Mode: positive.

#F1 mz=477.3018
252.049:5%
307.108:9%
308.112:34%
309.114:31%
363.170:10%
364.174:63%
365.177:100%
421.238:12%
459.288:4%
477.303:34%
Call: Not annotated. Retention time: 7.0 min.

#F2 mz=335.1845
99.044:31% "C5H7O2+"
107.085:4% "C8H11+"
109.064:4% "C7H9O+"
111.080:30% "C7H11O+"
123.080:4% "C8H11O+"
147.080:100% "C10H11O+"
153.091:22% "C9H13O2+"
165.091:9% "C10H13O2+"
171.101:15% "C9H15O3+"
335.185:25% "C19H27O5+ (precursor)"
Call: Best ion formula, uncertain: C19H27O5+. Retention time: 7.3 min.

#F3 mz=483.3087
111.080:9% "C7H11O+"
133.101:26% "C10H13+"
147.080:100% "C10H11O+"
149.096:9% "C10H13O+"
153.091:14% "C9H13O2+"
171.101:18% "C9H15O3+"
225.075:10% "C11H13O5+"
293.138:11% "C16H21O5+"
465.299:28% "C30H41O4+"
483.309:32% "C30H43O5+ (precursor)"
Call: Ion formula C30H43O5+; adduct and structure open. Retention time: 7.5 min.

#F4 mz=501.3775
95.085:34% "C7H11+"
109.101:31% "C8H13+"
307.299:48% "C21H39O+"
317.283:38%
335.294:82% "C22H39O2+"
353.304:76% "C22H41O3+"
371.314:43% "C22H43O4+"
409.330:71% "C25H45O4+"
427.340:100% "C25H47O5+"
501.377:55% "C28H53O7+ (precursor)"
Call: Best formula C28H52O7 as [M+H]+; not identified further. Retention time: 7.5 min.

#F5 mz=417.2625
187.148:35% "C14H19+"
205.158:17% "C14H21O+"
219.137:10% "C14H19O2+"
231.138:12% "C15H19O2+"
249.148:43% "C15H21O3+"
273.221:22% "C19H29O+"
287.200:8% "C19H27O2+"
293.138:100% "C16H21O5+"
305.211:10% "C19H29O3+"
417.260:16% "C25H37O5+ (precursor)"
Call: Ion formula C25H37O5+; adduct and structure open. Retention time: 6.9 min.

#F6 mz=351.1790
97.028:5% "C5H5O2+"
97.064:9% "C6H9O+"
111.080:7% "C7H11O+"
123.080:5% "C8H11O+"
127.075:6% "C7H11O2+"
139.075:5% "C8H11O2+"
147.080:100% "C10H11O+"
151.075:9% "C9H11O2+"
165.091:13% "C10H13O2+"
169.086:12% "C9H13O3+"
Call: Ion formula C19H27O6+; adduct and structure open. Retention time: 7.7 min.

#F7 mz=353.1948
109.064:4% "C7H9O+"
111.080:19% "C7H11O+"
127.075:3%
147.080:100% "C10H11O+"
153.091:13% "C9H13O2+"
165.091:9% "C10H13O2+"
171.101:9% "C9H15O3+"
Call: Ion formula C19H29O6+; adduct and structure open. Retention time: 7.3 min.

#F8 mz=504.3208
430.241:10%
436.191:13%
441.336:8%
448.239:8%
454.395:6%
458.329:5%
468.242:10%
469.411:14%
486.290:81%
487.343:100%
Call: No confident match or formula. Retention time: 7.9 min.

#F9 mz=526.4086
109.101:1%
139.075:1%
149.132:1%
151.148:1% "C11H19+"
195.137:30% "C12H19O2+"
281.174:15% "C16H25O4+"
358.222:3% "C18H32NO6+"
478.388:2% "C29H52NO4+"
526.409:100% "C30H56NO6+ (precursor)"
Call: Best ion formula, uncertain: C30H56NO6+. Retention time: 7.8 min.

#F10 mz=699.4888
100.112:5% "C6H14N+"
200.164:7% "C11H22NO2+"
210.148:100% "C12H20NO2+"
228.159:48% "C12H22NO3+"
328.211:13% "C17H30NO5+"
428.263:5% "C22H38NO7+"
455.311:14% "C24H43N2O6+"
555.363:25% "C29H51N2O8+"
682.464:3% "C36H64N3O9+"
Call: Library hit: Enniatin A; C36H63N3O9; [M+NH4]+; CCC(C)C1C(=O)OC(C(C)C)C(=O)N(C)C(C(C)CC)C(=O)OC(C(C)C)C(=O)N(C)C(C(C)CC)C(=O)OC(C(C)C)C(=O)N1C. Stereochemistry is not determined. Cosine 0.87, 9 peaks. Retention time: 7.2 min.

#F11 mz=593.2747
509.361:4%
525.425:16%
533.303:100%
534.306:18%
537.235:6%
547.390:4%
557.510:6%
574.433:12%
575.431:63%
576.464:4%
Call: Unassigned. Retention time: 7.0 min.

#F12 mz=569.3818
275.127:21% "C16H19O4+"
277.143:36% "C16H21O4+"
293.138:100% "C16H21O5+"
301.143:17% "C18H21O4+"
341.174:23% "C21H25O4+"
357.205:33% "C22H29O4+"
359.185:75% "C21H27O5+"
377.195:44% "C21H29O6+"
409.236:20% "C26H33O4+"
427.247:29% "C26H35O5+"
Call: Ion C35H53O6+, likely [M+H]+ of C35H52O6; structure open. Retention time: 7.5 min.

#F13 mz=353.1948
93.069:6% "C7H9+"
109.064:10% "C7H9O+"
111.080:60% "C7H11O+"
125.096:7% "C8H13O+"
127.075:11% "C7H11O2+"
147.080:100% "C10H11O+"
153.091:36% "C9H13O2+"
165.091:23% "C10H13O2+"
171.101:24% "C9H15O3+"
335.185:6% "C19H27O5+"
Call: Ion formula C19H29O6+; adduct and structure open. Retention time: 7.8 min.

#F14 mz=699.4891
100.112:5% "C6H14N+"
200.164:8% "C11H22NO2+"
210.148:100% "C12H20NO2+"
228.159:48% "C12H22NO3+"
328.211:12% "C17H30NO5+"
428.264:4% "C22H38NO7+"
455.310:15% "C24H43N2O6+"
555.363:24% "C29H51N2O8+"
682.462:3% "C36H64N3O9+"
Call: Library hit: Enniatin A; C36H63N3O9; [M+NH4]+; CCC(C)C1C(=O)OC(C(C)C)C(=O)N(C)C(C(C)CC)C(=O)OC(C(C)C)C(=O)N(C)C(C(C)CC)C(=O)OC(C(C)C)C(=O)N1C. No standard was run, so an isomer is possible. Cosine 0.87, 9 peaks. Retention time: 6.9 min.

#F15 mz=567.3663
277.143:31% "C16H21O4+"
293.138:22% "C16H21O5+"
357.170:20% "C21H25O5+"
373.200:26% "C22H29O5+"
375.179:100% "C21H27O6+"
425.231:31% "C26H33O5+"
443.242:60% "C26H35O6+"
481.294:17% "C30H41O5+"
499.304:35% "C30H43O6+"
567.365:28% "C35H51O6+ (precursor)"
Call: Ion formula C35H51O6+; adduct and structure open. Retention time: 7.6 min.

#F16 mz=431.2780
187.148:34% "C14H19+"
205.158:19% "C14H21O+"
219.138:9% "C14H19O2+"
231.138:13% "C15H19O2+"
235.096:9% "C13H15O4+"
239.091:12% "C12H15O5+"
249.148:45% "C15H21O3+"
307.153:100% "C17H23O5+"
363.216:10% "C21H31O5+"
431.277:20% "C26H39O5+ (precursor)"
Call: Ion formula C26H39O5+; adduct and structure open. Retention time: 7.4 min.

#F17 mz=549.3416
114.127:28% "C7H16N+"
120.081:92% "C8H10N+"
233.165:91% "C14H21N2O+"
261.159:100% "C15H21N2O2+"
261.195:95% "C16H25N2O+"
289.191:85% "C17H25N2O2+"
329.258:8% "C21H33N2O+"
335.212:4%
357.253:4%
363.214:5%
Call: Ion C32H45N4O4+, likely [M+H]+ of C32H44N4O4; structure open. Class: Carboxylic acids and derivatives. Retention time: 7.3 min.

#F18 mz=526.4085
115.075:13% "C6H11O2+"
137.096:4% "C9H13O+"
167.106:21% "C10H15O2+"
177.127:6% "C12H17O+"
195.138:25% "C12H19O2+"
237.148:4% "C14H21O3+"
256.263:4% "C16H34NO+"
281.174:14% "C16H25O4+"
290.268:13% "C16H36NO3+"
526.409:100% "C30H56NO6+ (precursor)"
Call: Best ion formula, uncertain: C30H56NO6+. Retention time: 7.7 min.

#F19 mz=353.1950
109.064:7% "C7H9O+"
111.080:38% "C7H11O+"
127.075:7% "C7H11O2+"
147.080:100% "C10H11O+"
153.091:29% "C9H13O2+"
165.091:19% "C10H13O2+"
171.101:28% "C9H15O3+"
189.112:6% "C9H17O4+"
233.080:7%
335.185:8% "C19H27O5+"
Call: Ion formula C19H29O6+; adduct and structure open. Retention time: 7.1 min.

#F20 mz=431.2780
217.086:5% "C13H13O3+"
235.096:14% "C13H15O4+"
239.091:15% "C12H15O5+"
273.148:8% "C17H21O3+"
289.143:8% "C17H21O4+"
291.158:12% "C17H23O4+"
307.153:100% "C17H23O5+"
Call: Ion formula C26H39O5+; adduct and structure open. Retention time: 6.9 min.

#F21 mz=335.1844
93.069:5% "C7H9+"
99.044:17% "C5H7O2+"
109.064:9% "C7H9O+"
111.080:100% "C7H11O+"
129.054:6% "C6H9O3+"
147.080:92% "C10H11O+"
153.091:44% "C9H13O2+"
165.091:9% "C10H13O2+"
171.101:29% "C9H15O3+"
335.185:31% "C19H27O5+ (precursor)"
Call: Best ion formula, uncertain: C19H27O5+. Retention time: 7.2 min.

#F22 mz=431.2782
187.148:10% "C14H19+"
205.158:5% "C14H21O+"
231.137:4%
235.096:5% "C13H15O4+"
239.091:8% "C12H15O5+"
249.148:11% "C15H21O3+"
289.143:6% "C17H21O4+"
291.159:3%
307.153:100% "C17H23O5+"
431.278:14% "C26H39O5+ (precursor)"
Call: Ion formula C26H39O5+; adduct and structure open. Retention time: 7.2 min.

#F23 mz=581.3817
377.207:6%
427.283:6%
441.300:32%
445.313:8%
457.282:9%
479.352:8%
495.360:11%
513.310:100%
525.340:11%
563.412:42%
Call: No annotation. Retention time: 7.6 min.

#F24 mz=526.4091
115.075:65% "C6H11O2+"
137.096:17% "C9H13O+"
167.106:100% "C10H15O2+"
177.127:25% "C12H17O+"
219.137:13% "C14H19O2+"
237.148:16% "C14H21O3+"
242.247:11% "C15H32NO+"
256.263:18% "C16H34NO+"
290.269:64% "C16H36NO3+"
526.409:90% "C30H56NO6+ (precursor)"
Call: Best ion formula, uncertain: C30H56NO6+. Retention time: 7.5 min.

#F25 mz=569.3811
270.242:30%
277.143:33% "C16H21O4+"
293.138:19% "C16H21O5+"
301.143:18% "C18H21O4+"
341.174:32% "C21H25O4+"
357.205:30% "C22H29O4+"
359.184:100% "C21H27O5+"
377.195:47% "C21H29O6+"
409.236:15% "C26H33O4+"
427.247:21% "C26H35O5+"
Call: Ion C35H53O6+, likely [M+H]+ of C35H52O6; structure open. Retention time: 7.2 min.

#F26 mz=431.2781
217.085:7% "C13H13O3+"
235.096:12% "C13H15O4+"
239.091:10% "C12H15O5+"
273.148:9% "C17H21O3+"
289.143:8% "C17H21O4+"
291.158:11% "C17H23O4+"
307.153:100% "C17H23O5+"
431.277:8% "C26H39O5+ (precursor)"
Call: Ion C26H39O5+, likely [M+H]+ of C26H38O5; structure open. Retention time: 7.1 min.
Ranked candidates for C26H38O5 [M+H]+: Lupulone C, CC(C)=CCC1(CC=C(C)C)C(=O)C(C(=O)CC(C)C)=C2OC(C(C)(C)O)CC2=C1O, p=19% | CC(C)=CCC1=C2OC(C(C)(C)O)CC2(CC=C(C)C)C(=O)C(C(=O)CC(C)C)=C1O, p=6% | CCC(C)C(=O)C1=C(O)C(CC=C(C)C)=C2OC(C(C)(C)O)CC2(CC=C(C)C)C1=O (in silico), p=4% | CCC(C)C(=O)C1=C2OC(C(C)(C)O)CC2=C(O)C(CC=C(C)C)(CC=C(C)C)C1=O, p=3% | not listed, p=68%

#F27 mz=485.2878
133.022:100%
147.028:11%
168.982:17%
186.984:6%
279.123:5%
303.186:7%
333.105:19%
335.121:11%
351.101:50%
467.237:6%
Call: Unassigned. Retention time: 7.7 min.

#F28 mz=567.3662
275.127:34% "C16H19O4+"
277.143:20% "C16H21O4+"
293.138:37% "C16H21O5+"
355.189:24% "C22H27O4+"
357.169:32% "C21H25O5+"
373.200:17% "C22H29O5+"
375.179:100% "C21H27O6+"
413.231:34% "C25H33O5+"
443.241:16% "C26H35O6+"
499.304:19% "C30H43O6+"
Call: Ion formula C35H51O6+; adduct and structure open. Retention time: 7.1 min.

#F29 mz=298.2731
95.085:44% "C7H11+"
97.101:46% "C7H13+"
109.101:35% "C8H13+"
111.116:32% "C8H15+"
155.143:54% "C10H19O+"
245.226:92% "C18H29+"
253.252:46% "C17H33O+"
263.236:100% "C18H31O+"
281.247:77% "C18H33O2+"
298.274:40% "C18H36NO2+ (precursor)"
Call: Ion formula C18H36NO2+; adduct and structure open. Class: Fatty Acyls. Retention time: 6.9 min.

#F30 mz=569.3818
135.117:16% "C10H15+"
167.106:10% "C10H15O2+"
235.096:8% "C13H15O4+"
275.127:19% "C16H19O4+"
291.158:7% "C17H23O4+"
293.138:100% "C16H21O5+"
329.174:7% "C20H25O4+"
347.185:8% "C20H27O5+"
357.205:10% "C22H29O4+"
359.184:7% "C21H27O5+"
Call: Ion C35H53O6+, likely [M+H]+ of C35H52O6; structure open. Retention time: 7.6 min.

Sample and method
Source given for the study: soil microbial community
Instrument: LTQ Orbitrap Velos Pro
Study design: Arid grassland soil was dried at 45 C for 7 days to simulate summer drought, then wet to 19% water content. The soil lipidome was profiled over the first 180 min after wet-up, compared with the dry soil at 0 min.
Method: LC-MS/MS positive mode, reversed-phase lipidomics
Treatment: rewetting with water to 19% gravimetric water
Time: 90 min after wet-up
Material: arid grassland soil
Data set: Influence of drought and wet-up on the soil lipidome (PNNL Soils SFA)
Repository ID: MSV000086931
